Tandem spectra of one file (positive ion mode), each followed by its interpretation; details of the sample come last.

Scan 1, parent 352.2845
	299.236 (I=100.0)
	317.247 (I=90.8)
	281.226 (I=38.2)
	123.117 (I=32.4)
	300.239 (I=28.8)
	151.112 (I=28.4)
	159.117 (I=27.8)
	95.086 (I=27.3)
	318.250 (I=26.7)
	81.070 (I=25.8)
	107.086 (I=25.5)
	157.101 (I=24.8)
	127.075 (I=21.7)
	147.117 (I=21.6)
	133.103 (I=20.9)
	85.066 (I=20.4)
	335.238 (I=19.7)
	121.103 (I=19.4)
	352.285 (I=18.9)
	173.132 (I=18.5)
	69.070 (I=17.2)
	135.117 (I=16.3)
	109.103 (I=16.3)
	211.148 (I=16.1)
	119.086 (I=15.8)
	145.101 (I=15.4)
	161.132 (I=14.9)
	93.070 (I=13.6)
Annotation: Ion C21H38NO3+, likely [M+NH4]+ of C21H34O3; structure open. Class: Steroids and steroid derivatives. (p = 0.92). Elutes at 256 s.
Peak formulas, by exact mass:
- 352.285 = C21H38NO3+ (precursor)
- 317.247 = C21H33O2+
- 299.236 = C21H31O+
- 281.226 = C21H29+
- 173.132 = C13H17+
- 161.132 = C12H17+
- 159.117 = C12H15+
- 157.101 = C12H13+
- 151.112 = C10H15O+
- 147.117 = C11H15+
- 145.101 = C11H13+
- 135.117 = C10H15+
- 127.075 = C7H11O2+
- 123.117 = C9H15+
- 119.086 = C9H11+
- 109.103 = C8H13+
- 107.086 = C8H11+
- 95.086 = C7H11+
- 93.070 = C7H9+
- 85.066 = C5H9O+
- 81.070 = C6H9+
- 69.070 = C5H9+
Candidates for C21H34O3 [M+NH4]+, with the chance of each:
- 5alpha-pregnan-3alpha,11beta-diol-20-one, CC(=O)C1CCC2C3CCC4CC(O)CCC4(C)C3C(O)CC12C, p=14%
- CC(=O)C1CCC2C3CC(O)C4CC(O)CCC4(C)C3CCC12C, p=10%
- 3alpha,12alpha-Dihydroxy-5beta-pregnan-20-one, CC(=O)C1CCC2C3CCC4CC(O)CCC4(C)C3CC(O)C12C, p=4%
- CC(=O)C1(O)CCC2C3CCC4CC(O)CCC4(C)C3CCC21C, p=4%
- other, p=68%

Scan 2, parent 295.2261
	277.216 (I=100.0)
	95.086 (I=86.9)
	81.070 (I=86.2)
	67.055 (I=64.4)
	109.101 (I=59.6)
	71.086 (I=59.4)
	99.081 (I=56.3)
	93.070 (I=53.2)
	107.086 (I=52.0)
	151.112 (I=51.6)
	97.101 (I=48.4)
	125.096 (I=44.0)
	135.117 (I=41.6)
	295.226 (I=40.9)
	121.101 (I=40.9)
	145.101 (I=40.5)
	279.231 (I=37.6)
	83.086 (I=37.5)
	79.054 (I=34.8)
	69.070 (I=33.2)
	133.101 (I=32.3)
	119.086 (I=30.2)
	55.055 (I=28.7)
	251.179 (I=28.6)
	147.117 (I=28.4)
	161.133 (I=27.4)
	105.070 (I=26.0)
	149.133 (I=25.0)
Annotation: The ion is C18H31O3+. (p = 1.00). Elutes at 232 s.
Peak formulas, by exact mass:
- 295.226 = C18H31O3+ (precursor)
- 277.216 = C18H29O2+
- 161.133 = C12H17+
- 151.112 = C10H15O+
- 149.133 = C11H17+
- 147.117 = C11H15+
- 145.101 = C11H13+
- 135.117 = C10H15+
- 133.101 = C10H13+
- 125.096 = C8H13O+
- 119.086 = C9H11+
- 109.101 = C8H13+
- 107.086 = C8H11+
- 105.070 = C8H9+
- 99.081 = C6H11O+
- 97.101 = C7H13+
- 95.086 = C7H11+
- 93.070 = C7H9+
- 83.086 = C6H11+
- 81.070 = C6H9+
- 79.054 = C6H7+
- 71.086 = C5H11+
- 69.070 = C5H9+
- 67.055 = C5H7+
- 55.055 = C4H7+

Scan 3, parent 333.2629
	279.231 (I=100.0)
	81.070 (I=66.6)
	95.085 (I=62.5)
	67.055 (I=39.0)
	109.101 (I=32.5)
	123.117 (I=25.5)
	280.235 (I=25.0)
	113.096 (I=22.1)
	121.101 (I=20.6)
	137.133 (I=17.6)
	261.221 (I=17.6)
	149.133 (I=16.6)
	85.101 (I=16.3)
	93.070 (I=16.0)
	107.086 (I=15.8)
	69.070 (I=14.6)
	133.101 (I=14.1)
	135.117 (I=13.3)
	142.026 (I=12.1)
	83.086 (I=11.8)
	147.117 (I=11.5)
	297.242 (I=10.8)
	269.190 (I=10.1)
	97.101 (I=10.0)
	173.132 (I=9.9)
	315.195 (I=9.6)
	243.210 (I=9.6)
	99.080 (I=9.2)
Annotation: Ion C18H37O5+, likely [M+H]+ of C18H36O5; structure open. Class: Fatty Acyls. (p = 0.98). Elutes at 244 s.
Peak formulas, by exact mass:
- 297.242 = C18H33O3+
- 279.231 = C18H31O2+
- 261.221 = C18H29O+
- 243.210 = C18H27+
- 173.132 = C13H17+
- 149.133 = C11H17+
- 147.117 = C11H15+
- 137.133 = C10H17+
- 135.117 = C10H15+
- 133.101 = C10H13+
- 123.117 = C9H15+
- 113.096 = C7H13O+
- 109.101 = C8H13+
- 107.086 = C8H11+
- 99.080 = C6H11O+
- 97.101 = C7H13+
- 95.085 = C7H11+
- 93.070 = C7H9+
- 85.101 = C6H13+
- 83.086 = C6H11+
- 81.070 = C6H9+
- 69.070 = C5H9+
- 67.055 = C5H7+
Candidates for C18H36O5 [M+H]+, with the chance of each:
- CCCCCC(O)C(O)CC(O)CCCCCCCCC(=O)O (in silico), p=5%
- 9,10,13-trihydroxystearic acid, CCCCCC(O)CCC(O)C(O)CCCCCCCC(=O)O, p=4%
- 9,12,13-trihydroxyoctadecanoic acid, CCCCCC(O)C(O)CCC(O)CCCCCCCC(=O)O (in silico), p=3%
- other, p=88%

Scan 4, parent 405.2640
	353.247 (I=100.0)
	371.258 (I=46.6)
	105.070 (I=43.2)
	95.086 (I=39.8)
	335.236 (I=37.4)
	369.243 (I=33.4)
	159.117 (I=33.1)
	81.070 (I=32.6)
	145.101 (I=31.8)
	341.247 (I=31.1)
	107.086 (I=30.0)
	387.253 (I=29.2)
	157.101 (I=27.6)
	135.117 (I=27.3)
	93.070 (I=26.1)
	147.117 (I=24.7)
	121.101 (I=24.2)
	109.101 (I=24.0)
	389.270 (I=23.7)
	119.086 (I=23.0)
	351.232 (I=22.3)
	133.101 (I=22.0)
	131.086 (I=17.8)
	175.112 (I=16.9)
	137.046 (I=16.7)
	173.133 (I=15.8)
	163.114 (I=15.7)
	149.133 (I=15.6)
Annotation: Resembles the [M+H]+ spectrum of a known compound (COC(=O)CCC(C)C1CCC2C3C(=O)C(O)C4CC(O)CCC4(C)C3CCC12C, m/z 421.2949); the precursor differs by -CH4. Ion C24H37O5+, neutral C24H36O5. Treat the relationship as a lead only. Elutes at 253 s.
Peak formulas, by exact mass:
- 387.253 = C24H35O4+
- 369.243 = C24H33O3+
- 351.232 = C24H31O2+
- 341.247 = C23H33O2+
- 175.112 = C12H15O+
- 173.133 = C13H17+
- 159.117 = C12H15+
- 157.101 = C12H13+
- 149.133 = C11H17+
- 147.117 = C11H15+
- 145.101 = C11H13+
- 135.117 = C10H15+
- 133.101 = C10H13+
- 131.086 = C10H11+
- 119.086 = C9H11+
- 109.101 = C8H13+
- 107.086 = C8H11+
- 105.070 = C8H9+
- 95.086 = C7H11+
- 93.070 = C7H9+
- 81.070 = C6H9+

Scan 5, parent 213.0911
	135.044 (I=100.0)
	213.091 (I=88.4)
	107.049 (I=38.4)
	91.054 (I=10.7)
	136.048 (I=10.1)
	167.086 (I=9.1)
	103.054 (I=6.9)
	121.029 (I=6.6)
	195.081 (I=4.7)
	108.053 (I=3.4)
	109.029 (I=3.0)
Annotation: The ion is C14H13O2+. Class: Stilbenes. (p = 1.00). Elutes at 249 s.
Peak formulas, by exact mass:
- 213.091 = C14H13O2+ (precursor)
- 195.081 = C14H11O+
- 167.086 = C13H11+
- 135.044 = C8H7O2+
- 121.029 = C7H5O2+
- 107.049 = C7H7O+
- 103.054 = C8H7+
- 91.054 = C7H7+

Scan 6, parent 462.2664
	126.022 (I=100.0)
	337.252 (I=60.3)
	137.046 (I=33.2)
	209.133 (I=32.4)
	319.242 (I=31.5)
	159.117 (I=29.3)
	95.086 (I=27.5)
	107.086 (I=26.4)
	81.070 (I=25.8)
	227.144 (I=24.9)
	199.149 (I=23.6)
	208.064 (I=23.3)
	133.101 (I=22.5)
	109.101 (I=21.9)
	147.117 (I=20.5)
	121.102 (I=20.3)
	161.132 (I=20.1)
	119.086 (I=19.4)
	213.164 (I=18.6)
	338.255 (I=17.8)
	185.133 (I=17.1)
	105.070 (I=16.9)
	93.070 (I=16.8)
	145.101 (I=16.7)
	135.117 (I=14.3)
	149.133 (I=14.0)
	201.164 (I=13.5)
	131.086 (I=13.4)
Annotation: Level 3: related to the [M+H-2H2O]+ ion of (((7a,12b)-7,12-dihydroxy-24-oxocholan-24-yl)amino)ethanesulfonic acid, CC(CCC(=O)NCCS(=O)(=O)O)C1CCC2C3C(O)CC4CCCCC4(C)C3CC(O)C12C, with -H2 (-2.0157 Da). That gives C26H40NO4S+. The link is tentative. Elutes at 253 s.
Peak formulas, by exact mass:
- 337.252 = C24H33O+
- 319.242 = C24H31+
- 227.144 = C16H19O+
- 213.164 = C16H21+
- 209.133 = C16H17+
- 208.064 = C7H14NO4S+
- 201.164 = C15H21+
- 199.149 = C15H19+
- 185.133 = C14H17+
- 161.132 = C12H17+
- 159.117 = C12H15+
- 149.133 = C11H17+
- 147.117 = C11H15+
- 145.101 = C11H13+
- 135.117 = C10H15+
- 133.101 = C10H13+
- 131.086 = C10H11+
- 126.022 = C2H8NO3S+
- 119.086 = C9H11+
- 109.101 = C8H13+
- 107.086 = C8H11+
- 105.070 = C8H9+
- 95.086 = C7H11+
- 93.070 = C7H9+
- 81.070 = C6H9+

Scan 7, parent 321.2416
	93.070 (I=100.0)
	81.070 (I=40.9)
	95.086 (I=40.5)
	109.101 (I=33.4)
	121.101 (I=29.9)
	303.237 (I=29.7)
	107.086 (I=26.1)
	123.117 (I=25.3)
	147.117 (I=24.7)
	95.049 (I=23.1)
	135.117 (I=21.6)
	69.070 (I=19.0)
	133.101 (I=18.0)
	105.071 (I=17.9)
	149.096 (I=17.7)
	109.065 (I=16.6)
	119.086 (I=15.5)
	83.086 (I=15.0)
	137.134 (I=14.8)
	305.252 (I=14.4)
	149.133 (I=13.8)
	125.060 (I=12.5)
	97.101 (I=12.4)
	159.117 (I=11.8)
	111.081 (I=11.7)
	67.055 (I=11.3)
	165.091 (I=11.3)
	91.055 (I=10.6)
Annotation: The ion is C20H33O3+. (p = 1.00). Elutes at 242 s.
Peak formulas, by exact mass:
- 165.091 = C10H13O2+
- 159.117 = C12H15+
- 149.133 = C11H17+
- 149.096 = C10H13O+
- 147.117 = C11H15+
- 135.117 = C10H15+
- 133.101 = C10H13+
- 125.060 = C7H9O2+
- 123.117 = C9H15+
- 119.086 = C9H11+
- 111.081 = C7H11O+
- 109.101 = C8H13+
- 109.065 = C7H9O+
- 107.086 = C8H11+
- 105.071 = C8H9+
- 97.101 = C7H13+
- 95.086 = C7H11+
- 95.049 = C6H7O+
- 93.070 = C7H9+
- 91.055 = C7H7+
- 83.086 = C6H11+
- 81.070 = C6H9+
- 69.070 = C5H9+
- 67.055 = C5H7+

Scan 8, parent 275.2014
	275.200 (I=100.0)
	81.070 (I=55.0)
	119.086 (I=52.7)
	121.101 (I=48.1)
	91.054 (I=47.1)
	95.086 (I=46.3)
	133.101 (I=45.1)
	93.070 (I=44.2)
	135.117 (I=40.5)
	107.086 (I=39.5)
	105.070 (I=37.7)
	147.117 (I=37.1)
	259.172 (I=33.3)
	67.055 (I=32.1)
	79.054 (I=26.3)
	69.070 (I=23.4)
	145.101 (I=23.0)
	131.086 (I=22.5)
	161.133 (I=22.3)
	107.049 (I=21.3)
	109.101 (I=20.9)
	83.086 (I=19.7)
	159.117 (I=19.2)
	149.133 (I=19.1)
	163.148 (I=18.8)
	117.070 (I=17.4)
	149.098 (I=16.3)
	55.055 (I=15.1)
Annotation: The ion is C18H27O2+. Class: Fatty Acyls. (p = 1.00). Elutes at 253 s.
Peak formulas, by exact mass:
- 275.200 = C18H27O2+ (precursor)
- 163.148 = C12H19+
- 161.133 = C12H17+
- 159.117 = C12H15+
- 149.133 = C11H17+
- 147.117 = C11H15+
- 145.101 = C11H13+
- 135.117 = C10H15+
- 133.101 = C10H13+
- 131.086 = C10H11+
- 119.086 = C9H11+
- 117.070 = C9H9+
- 109.101 = C8H13+
- 107.086 = C8H11+
- 107.049 = C7H7O+
- 105.070 = C8H9+
- 95.086 = C7H11+
- 93.070 = C7H9+
- 91.054 = C7H7+
- 83.086 = C6H11+
- 81.070 = C6H9+
- 79.054 = C6H7+
- 69.070 = C5H9+
- 67.055 = C5H7+
- 55.055 = C4H7+

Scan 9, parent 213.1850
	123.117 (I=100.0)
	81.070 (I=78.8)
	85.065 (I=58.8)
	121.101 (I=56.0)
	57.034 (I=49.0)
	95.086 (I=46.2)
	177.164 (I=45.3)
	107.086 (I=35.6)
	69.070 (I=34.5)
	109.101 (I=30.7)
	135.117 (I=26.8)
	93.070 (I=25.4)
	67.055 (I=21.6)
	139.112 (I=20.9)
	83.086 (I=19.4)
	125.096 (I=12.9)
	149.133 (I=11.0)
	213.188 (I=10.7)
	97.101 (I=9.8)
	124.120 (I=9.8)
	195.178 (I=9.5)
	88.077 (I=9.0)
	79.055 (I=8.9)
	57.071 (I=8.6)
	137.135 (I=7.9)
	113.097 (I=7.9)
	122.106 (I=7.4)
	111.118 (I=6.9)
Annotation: Ion C13H25O2+, likely [M+H]+ of C13H24O2; structure open. (p = 0.89). Elutes at 259 s.
Peak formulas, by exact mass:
- 177.164 = C13H21+
- 149.133 = C11H17+
- 139.112 = C9H15O+
- 135.117 = C10H15+
- 125.096 = C8H13O+
- 123.117 = C9H15+
- 113.097 = C7H13O+
- 111.118 = C8H15+
- 109.101 = C8H13+
- 107.086 = C8H11+
- 97.101 = C7H13+
- 95.086 = C7H11+
- 93.070 = C7H9+
- 85.065 = C5H9O+
- 83.086 = C6H11+
- 81.070 = C6H9+
- 79.055 = C6H7+
- 69.070 = C5H9+
- 67.055 = C5H7+
- 57.071 = C4H9+
- 57.034 = C3H5O+

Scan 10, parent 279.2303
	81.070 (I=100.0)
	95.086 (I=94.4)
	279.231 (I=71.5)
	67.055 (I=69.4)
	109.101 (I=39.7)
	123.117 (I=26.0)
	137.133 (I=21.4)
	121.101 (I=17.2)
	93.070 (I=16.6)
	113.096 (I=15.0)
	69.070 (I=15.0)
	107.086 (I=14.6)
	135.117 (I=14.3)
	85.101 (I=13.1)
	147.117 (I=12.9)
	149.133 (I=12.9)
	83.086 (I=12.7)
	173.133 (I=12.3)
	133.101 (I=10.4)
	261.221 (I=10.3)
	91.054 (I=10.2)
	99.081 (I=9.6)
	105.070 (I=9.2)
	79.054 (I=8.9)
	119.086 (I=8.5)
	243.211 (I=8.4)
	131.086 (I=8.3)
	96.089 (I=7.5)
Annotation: The ion is C18H31O2+. Class: Fatty Acyls. (p = 1.00). Elutes at 241 s.
Peak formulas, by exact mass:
- 279.231 = C18H31O2+ (precursor)
- 261.221 = C18H29O+
- 243.211 = C18H27+
- 149.133 = C11H17+
- 147.117 = C11H15+
- 137.133 = C10H17+
- 135.117 = C10H15+
- 133.101 = C10H13+
- 131.086 = C10H11+
- 123.117 = C9H15+
- 119.086 = C9H11+
- 113.096 = C7H13O+
- 109.101 = C8H13+
- 107.086 = C8H11+
- 105.070 = C8H9+
- 99.081 = C6H11O+
- 95.086 = C7H11+
- 93.070 = C7H9+
- 91.054 = C7H7+
- 85.101 = C6H13+
- 83.086 = C6H11+
- 81.070 = C6H9+
- 79.054 = C6H7+
- 69.070 = C5H9+
- 67.055 = C5H7+

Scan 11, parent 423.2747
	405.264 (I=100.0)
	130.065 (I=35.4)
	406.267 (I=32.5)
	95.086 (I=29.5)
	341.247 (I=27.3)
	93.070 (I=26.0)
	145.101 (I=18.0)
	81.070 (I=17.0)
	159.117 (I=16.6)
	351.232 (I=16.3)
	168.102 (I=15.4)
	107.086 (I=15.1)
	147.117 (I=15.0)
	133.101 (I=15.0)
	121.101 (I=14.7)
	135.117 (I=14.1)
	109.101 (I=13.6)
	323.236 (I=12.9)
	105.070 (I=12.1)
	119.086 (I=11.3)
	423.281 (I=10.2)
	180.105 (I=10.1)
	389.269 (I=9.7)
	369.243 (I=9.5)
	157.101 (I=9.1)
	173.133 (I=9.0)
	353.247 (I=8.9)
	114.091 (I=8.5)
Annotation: Ion C24H39O6+, likely [M+H]+ of C24H38O6; structure open. (p = 0.93). Elutes at 258 s.
Peak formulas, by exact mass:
- 405.264 = C24H37O5+
- 369.243 = C24H33O3+
- 351.232 = C24H31O2+
- 341.247 = C23H33O2+
- 323.236 = C23H31O+
- 173.133 = C13H17+
- 159.117 = C12H15+
- 157.101 = C12H13+
- 147.117 = C11H15+
- 145.101 = C11H13+
- 135.117 = C10H15+
- 133.101 = C10H13+
- 119.086 = C9H11+
- 109.101 = C8H13+
- 107.086 = C8H11+
- 105.070 = C8H9+
- 95.086 = C7H11+
- 93.070 = C7H9+
- 81.070 = C6H9+

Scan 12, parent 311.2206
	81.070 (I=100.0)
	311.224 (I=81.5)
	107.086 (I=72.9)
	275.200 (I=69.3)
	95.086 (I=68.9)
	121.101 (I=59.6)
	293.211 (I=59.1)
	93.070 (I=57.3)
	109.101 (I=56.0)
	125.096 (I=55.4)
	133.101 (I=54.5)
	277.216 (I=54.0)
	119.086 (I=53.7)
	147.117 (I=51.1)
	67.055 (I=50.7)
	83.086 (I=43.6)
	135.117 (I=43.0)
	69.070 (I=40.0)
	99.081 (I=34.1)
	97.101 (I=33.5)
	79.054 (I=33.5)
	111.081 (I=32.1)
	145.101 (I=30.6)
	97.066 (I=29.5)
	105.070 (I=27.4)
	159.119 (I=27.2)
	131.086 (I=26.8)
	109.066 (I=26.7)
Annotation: The ion is C18H31O4+. Class: Fatty Acyls. (p = 1.00). Elutes at 242 s.
Peak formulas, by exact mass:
- 311.224 = C18H31O4+ (precursor)
- 293.211 = C18H29O3+
- 275.200 = C18H27O2+
- 147.117 = C11H15+
- 145.101 = C11H13+
- 135.117 = C10H15+
- 133.101 = C10H13+
- 131.086 = C10H11+
- 125.096 = C8H13O+
- 119.086 = C9H11+
- 111.081 = C7H11O+
- 109.101 = C8H13+
- 109.066 = C7H9O+
- 107.086 = C8H11+
- 105.070 = C8H9+
- 99.081 = C6H11O+
- 97.101 = C7H13+
- 97.066 = C6H9O+
- 95.086 = C7H11+
- 93.070 = C7H9+
- 83.086 = C6H11+
- 81.070 = C6H9+
- 79.054 = C6H7+
- 69.070 = C5H9+
- 67.055 = C5H7+

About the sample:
Source: Mus musculus
Instrument: Q-Exactive
Preparation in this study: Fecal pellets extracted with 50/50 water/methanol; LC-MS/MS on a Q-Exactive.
Genotype: LDLR knockout
Extract: 50/50 water/methanol
Material: feces
Medium: high-fat diet
Title: Mouse Fecal Metabolites
